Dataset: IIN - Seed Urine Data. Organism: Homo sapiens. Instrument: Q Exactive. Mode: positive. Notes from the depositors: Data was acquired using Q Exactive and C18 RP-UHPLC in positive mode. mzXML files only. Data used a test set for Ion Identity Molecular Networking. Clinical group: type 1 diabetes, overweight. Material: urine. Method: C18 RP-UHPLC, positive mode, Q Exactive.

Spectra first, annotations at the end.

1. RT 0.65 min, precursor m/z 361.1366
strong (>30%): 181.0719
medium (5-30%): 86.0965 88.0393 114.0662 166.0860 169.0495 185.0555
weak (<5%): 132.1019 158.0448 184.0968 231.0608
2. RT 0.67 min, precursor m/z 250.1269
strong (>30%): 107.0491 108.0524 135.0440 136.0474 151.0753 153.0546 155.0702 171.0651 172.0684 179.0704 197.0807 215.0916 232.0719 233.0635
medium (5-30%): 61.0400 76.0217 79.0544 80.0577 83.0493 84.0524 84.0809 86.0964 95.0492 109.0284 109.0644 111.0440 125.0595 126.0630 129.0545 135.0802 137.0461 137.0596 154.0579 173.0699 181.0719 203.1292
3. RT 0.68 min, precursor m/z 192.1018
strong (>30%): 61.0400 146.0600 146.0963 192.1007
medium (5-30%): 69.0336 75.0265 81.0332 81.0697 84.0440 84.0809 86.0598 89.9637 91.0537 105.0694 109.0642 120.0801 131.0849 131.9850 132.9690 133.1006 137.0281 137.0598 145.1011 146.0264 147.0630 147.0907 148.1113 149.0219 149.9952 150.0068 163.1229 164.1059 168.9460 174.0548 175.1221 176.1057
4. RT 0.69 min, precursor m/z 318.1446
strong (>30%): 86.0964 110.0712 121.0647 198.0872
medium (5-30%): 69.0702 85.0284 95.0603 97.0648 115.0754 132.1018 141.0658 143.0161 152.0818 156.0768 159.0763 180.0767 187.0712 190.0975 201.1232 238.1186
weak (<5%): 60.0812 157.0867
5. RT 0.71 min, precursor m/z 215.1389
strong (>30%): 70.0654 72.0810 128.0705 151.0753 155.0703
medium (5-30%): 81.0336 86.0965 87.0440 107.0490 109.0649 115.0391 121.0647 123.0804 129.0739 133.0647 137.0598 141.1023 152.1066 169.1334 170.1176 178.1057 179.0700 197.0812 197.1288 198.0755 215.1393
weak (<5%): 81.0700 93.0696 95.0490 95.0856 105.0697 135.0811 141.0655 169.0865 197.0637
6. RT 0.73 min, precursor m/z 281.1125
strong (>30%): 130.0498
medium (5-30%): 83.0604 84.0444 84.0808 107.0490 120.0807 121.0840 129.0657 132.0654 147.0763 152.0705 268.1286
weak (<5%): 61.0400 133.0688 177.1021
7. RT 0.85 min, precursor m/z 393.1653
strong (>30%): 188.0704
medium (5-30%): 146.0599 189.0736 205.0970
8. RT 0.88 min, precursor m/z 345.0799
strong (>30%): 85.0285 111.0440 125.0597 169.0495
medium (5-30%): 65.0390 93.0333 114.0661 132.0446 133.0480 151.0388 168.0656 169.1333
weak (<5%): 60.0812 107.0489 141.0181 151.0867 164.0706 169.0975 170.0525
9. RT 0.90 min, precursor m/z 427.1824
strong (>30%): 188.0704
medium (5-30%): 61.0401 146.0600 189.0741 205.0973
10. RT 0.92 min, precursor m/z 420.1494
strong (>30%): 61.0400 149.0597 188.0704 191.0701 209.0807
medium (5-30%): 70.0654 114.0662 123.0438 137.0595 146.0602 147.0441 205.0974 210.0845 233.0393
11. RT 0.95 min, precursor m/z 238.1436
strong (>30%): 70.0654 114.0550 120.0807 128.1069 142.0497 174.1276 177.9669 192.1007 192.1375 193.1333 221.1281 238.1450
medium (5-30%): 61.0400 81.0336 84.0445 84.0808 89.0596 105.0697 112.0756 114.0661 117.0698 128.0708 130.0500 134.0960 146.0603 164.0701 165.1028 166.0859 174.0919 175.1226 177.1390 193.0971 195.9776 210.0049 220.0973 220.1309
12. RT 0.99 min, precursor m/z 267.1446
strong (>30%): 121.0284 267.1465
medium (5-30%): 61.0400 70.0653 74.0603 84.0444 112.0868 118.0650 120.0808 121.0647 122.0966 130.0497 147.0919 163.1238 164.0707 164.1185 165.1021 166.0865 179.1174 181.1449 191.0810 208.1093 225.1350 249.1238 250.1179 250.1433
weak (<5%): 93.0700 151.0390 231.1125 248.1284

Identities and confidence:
1 (361.1366): Composition C14H17N8O4+; not identified further. Estimated probability 1.00.
Peak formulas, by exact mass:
- m/z 185.0555 C7H9N2O4+ loss of C7H8N6
- m/z 184.0968 C9H14NO3+ loss of C5H3N7O
- m/z 181.0719 C7H9N4O2+ loss of C7H8N4O2
- m/z 169.0495 C8H9O4+ loss of C6H8N8
- m/z 166.0860 C9H12NO2+ loss of C5H5N7O2
- m/z 158.0448 C6H8NO4+
- m/z 114.0662 C4H8N3O+
- m/z 88.0393 C3H6NO2+
- m/z 86.0965 C5H12N+
2 (250.1269): Likely formula C10H16O6 ([M+NH4]+, ion C10H20NO6+).
Peak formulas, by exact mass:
- m/z 215.0916 C10H15O5+ loss of H2O + NH3
- m/z 197.0807 C10H13O4+ loss of 2 H2O + NH3
- m/z 179.0704 C10H11O3+ loss of H9NO3
- m/z 171.0651 C8H11O4+ loss of C2H9NO2
- m/z 155.0702 C8H11O3+ loss of C2H9NO3
- m/z 153.0546 C8H9O3+ loss of C2H11NO3
- m/z 151.0753 C9H11O2+ loss of CH9NO4
- m/z 137.0596 C8H9O2+ loss of C2H11NO4
- m/z 135.0802 C9H11O+ loss of CH9NO5
- m/z 135.0440 C8H7O2+ loss of C2H13NO4
- m/z 129.0545 C6H9O3+ loss of C4H11NO3
- m/z 125.0595 C7H9O2+ loss of C3H11NO4
- m/z 111.0440 C6H7O2+ loss of C4H13NO4
- m/z 109.0644 C7H9O+ loss of C3H11NO5
- m/z 109.0284 C6H5O2+ loss of C4H15NO4
- m/z 107.0491 C7H7O+ loss of C3H13NO5
- m/z 95.0492 C6H7O+ loss of C4H13NO5
- m/z 83.0493 C5H7O+ loss of C5H13NO5
- m/z 79.0544 C6H7+ loss of C4H13NO6
3 (192.1018): Composition C11H14NO2+; not identified further. Estimated probability 0.99.
Peak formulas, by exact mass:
- m/z 192.1007 precursor
- m/z 164.1059 C10H14NO+ loss of CO
- m/z 148.1113 C10H14N+ loss of CO2
- m/z 146.0963 C10H12N+ loss of CH2O2
- m/z 146.0600 C9H8NO+ loss of C2H6O
- m/z 137.0598 C8H9O2+ loss of C3H5N
- m/z 133.1006 C10H13+ loss of CHNO2
- m/z 131.0849 C10H11+ loss of CH3NO2
- m/z 120.0801 C8H10N+ loss of C3H4O2
- m/z 109.0642 C7H9O+ loss of C4H5NO
- m/z 105.0694 C8H9+ loss of C3H5NO2
- m/z 91.0537 C7H7+ loss of C4H7NO2
- m/z 86.0598 C4H8NO+ loss of C7H6O
- m/z 84.0809 C5H10N+ loss of C6H4O2
- m/z 84.0440 C4H6NO+ loss of C7H8O
- m/z 81.0697 C6H9+ loss of C5H5NO2
- m/z 81.0332 C5H5O+ loss of C6H9NO
- m/z 69.0336 C4H5O+ loss of C7H9NO
4 (318.1446): Likely formula C16H19N3O4 ([M+H]+, ion C16H20N3O4+). Estimated probability 0.86.
Peak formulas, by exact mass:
- m/z 238.1186 C11H16N3O3+ loss of C5H4O
- m/z 198.0872 C8H12N3O3+ loss of C8H8O
- m/z 190.0975 C10H12N3O+ loss of C6H8O3
- m/z 187.0712 C7H11N2O4+ loss of C9H9N
- m/z 180.0767 C8H10N3O2+ loss of C8H10O2
- m/z 159.0763 C6H11N2O3+ loss of C10H9NO
- m/z 157.0867 C8H13O3+ loss of C8H7N3O
- m/z 156.0768 C6H10N3O2+ loss of C10H10O2
- m/z 152.0818 C7H10N3O+ loss of C9H10O3
- m/z 141.0658 C6H9N2O2+ loss of C10H11NO2
- m/z 132.1018 C6H14NO2+ loss of C10H6N2O2
- m/z 121.0647 C8H9O+ loss of C8H11N3O3
- m/z 115.0754 C6H11O2+
- m/z 110.0712 C5H8N3+
- m/z 97.0648 C6H9O+
- m/z 95.0603 C5H7N2+
- m/z 86.0964 C5H12N+
- m/z 85.0284 C4H5O2+
- m/z 69.0702 C5H9+
- m/z 60.0812 C3H10N+
5 (215.1389): Likely formula C10H18N2O3 ([M+H]+, ion C10H19N2O3+).
Ranked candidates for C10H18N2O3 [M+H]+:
- H-Pro-Val-OH, CC(C)C(NC(=O)C1CCCN1)C(=O)O, p=0.22
- other, p=0.78
Peak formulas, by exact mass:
- m/z 215.1393 precursor
- m/z 197.1288 C10H17N2O2+ loss of H2O
- m/z 170.1176 C9H16NO2+ loss of CH3NO
- m/z 169.1334 C9H17N2O+ loss of CH2O2
- m/z 169.0865 C9H13O3+ loss of CH6N2
- m/z 155.0703 C8H11O3+ loss of C2H8N2
- m/z 152.1066 C9H14NO+ loss of CH5NO2
- m/z 151.0753 C9H11O2+ loss of CH8N2O
- m/z 141.1023 C7H13N2O+ loss of C3H6O2
- m/z 141.0655 C6H9N2O2+ loss of C4H10O
- m/z 137.0598 C8H9O2+ loss of C2H10N2O
- m/z 135.0811 C9H11O+ loss of CH8N2O2
- m/z 133.0647 C9H9O+ loss of CH10N2O2
- m/z 128.0705 C6H10NO2+ loss of C4H9NO
- m/z 123.0804 C8H11O+ loss of C2H8N2O2
- m/z 121.0647 C8H9O+ loss of C2H10N2O2
- m/z 115.0391 C5H7O3+ loss of C5H12N2
- m/z 109.0649 C7H9O+ loss of C3H10N2O2
- m/z 107.0490 C7H7O+ loss of C3H12N2O2
- m/z 105.0697 C8H9+ loss of C2H10N2O3
- m/z 95.0856 C7H11+ loss of C3H8N2O3
- m/z 95.0490 C6H7O+ loss of C4H12N2O2
- m/z 93.0696 C7H9+ loss of C3H10N2O3
- m/z 87.0440 C4H7O2+ loss of C6H12N2O
- m/z 86.0965 C5H12N+ loss of C5H7NO3
- m/z 81.0700 C6H9+ loss of C4H10N2O3
- m/z 81.0336 C5H5O+ loss of C5H14N2O2
- m/z 72.0810 C4H10N+ loss of C6H9NO3
- m/z 70.0654 C4H8N+ loss of C6H11NO3
6 (281.1125): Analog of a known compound (NC(=O)CCC(NC(=O)CCc1ccccc1)C(=O)O); mass difference +1.9793, +O -CH2. Likely C13H16N2O5, observed as [M+H]+. The link is tentative.
Peak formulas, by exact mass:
- m/z 152.0705 C8H10NO2+ loss of C5H7NO3
- m/z 147.0763 C5H11N2O3+ loss of C8H6O2
- m/z 130.0498 C5H8NO3+ loss of C8H9NO2
- m/z 129.0657 C5H9N2O2+ loss of C8H8O3
- m/z 107.0490 C7H7O+ loss of C6H10N2O4
- m/z 84.0808 C5H10N+ loss of C8H7NO5
- m/z 84.0444 C4H6NO+ loss of C9H11NO4
- m/z 83.0604 C4H7N2+ loss of C9H10O5
7 (393.1653): No confident match or formula.
8 (345.0799): Likely formula C14H16O10 ([M+H]+, ion C14H17O10+). Estimated probability 0.96.
Ranked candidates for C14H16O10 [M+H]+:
- Vanillic acid glucuronide, COc1cc(C(=O)OC2OC(C(=O)O)C(O)C(O)C2O)ccc1O, p=0.08
- Vanillic acid 4-O-glucuronide, COc1cc(C(=O)O)ccc1OC1OC(C(=O)O)C(O)C(O)C1O, p=0.03
- other, p=0.89
Peak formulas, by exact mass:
- m/z 169.0495 C8H9O4+ loss of C6H8O6
- m/z 151.0388 C8H7O3+ loss of C6H10O7
- m/z 141.0181 C6H5O4+
- m/z 125.0597 C7H9O2+
- m/z 111.0440 C6H7O2+
- m/z 107.0489 C7H7O+
- m/z 93.0333 C6H5O+
- m/z 85.0285 C4H5O2+
- m/z 65.0390 C5H5+
9 (427.1824): Unknown.
10 (420.1494): Composition C17H26NO11+; not identified further.
Peak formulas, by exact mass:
- m/z 209.0807 C11H13O4+
- m/z 191.0701 C11H11O3+
- m/z 188.0704 C11H10NO2+
- m/z 149.0597 C9H9O2+
- m/z 147.0441 C9H7O2+
- m/z 137.0595 C8H9O2+
- m/z 123.0438 C7H7O2+
11 (238.1436): Composition C13H20NO3+; not identified further.
Peak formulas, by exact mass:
- m/z 238.1450 precursor
- m/z 192.1375 C12H18NO+ loss of CH2O2
- m/z 174.1276 C12H16N+ loss of CH2O2 + H2O
- m/z 174.0919 C11H12NO+ loss of C2H8O2
- m/z 166.0859 C9H12NO2+ loss of C4H8O
- m/z 164.0701 C9H10NO2+ loss of C4H10O
- m/z 142.0497 C6H8NO3+ loss of C7H12
- m/z 134.0960 C9H12N+ loss of C4H8O3
- m/z 130.0500 C5H8NO3+ loss of C8H12
- m/z 128.1069 C7H14NO+ loss of C6H6O2
- m/z 128.0708 C6H10NO2+ loss of C7H10O
- m/z 120.0807 C8H10N+ loss of C5H10O3
- m/z 117.0698 C9H9+ loss of C4H11NO3
- m/z 114.0550 C5H8NO2+ loss of C8H12O
- m/z 112.0756 C6H10NO+ loss of C7H10O2
- m/z 105.0697 C8H9+ loss of C5H11NO3
- m/z 84.0808 C5H10N+ loss of C8H10O3
- m/z 84.0445 C4H6NO+ loss of C9H14O2
- m/z 81.0336 C5H5O+ loss of C8H15NO2
- m/z 70.0654 C4H8N+ loss of C9H12O3
12 (267.1446): Ion C12H19N4O3+; neutral C12H18N4O3, RDBE 6; structure open.
Peak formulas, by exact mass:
- m/z 267.1465 precursor
- m/z 250.1179 C12H16N3O3+ loss of NH3
- m/z 225.1350 C10H17N4O2+ loss of C2H2O
- m/z 191.0810 C10H11N2O2+ loss of C2H8N2O
- m/z 181.1449 C9H17N4+ loss of C3H2O3
- m/z 179.1174 C10H15N2O+ loss of C2H4N2O2
- m/z 166.0865 C9H12NO2+ loss of C3H7N3O
- m/z 165.1021 C9H13N2O+ loss of C3H6N2O2
- m/z 164.1185 C9H14N3+ loss of C3H5NO3
- m/z 164.0707 C9H10NO2+ loss of C3H9N3O
- m/z 163.1238 C10H15N2+ loss of C2H4N2O3
- m/z 151.0390 C8H7O3+ loss of C4H12N4
- m/z 147.0919 C9H11N2+ loss of C3H8N2O3
- m/z 130.0497 C5H8NO3+ loss of C7H11N3
- m/z 122.0966 C8H12N+ loss of C4H7N3O3
- m/z 121.0647 C8H9O+ loss of C4H10N4O2
- m/z 121.0284 C7H5O2+ loss of C5H14N4O
- m/z 120.0808 C8H10N+ loss of C4H9N3O3
- m/z 118.0650 C8H8N+ loss of C4H11N3O3
- m/z 112.0868 C5H10N3+ loss of C7H9NO3
- m/z 93.0700 C7H9+ loss of C5H10N4O3
- m/z 84.0444 C4H6NO+ loss of C8H13N3O2
- m/z 74.0603 C3H8NO+ loss of C9H11N3O2
- m/z 70.0653 C4H8N+ loss of C8H11N3O3
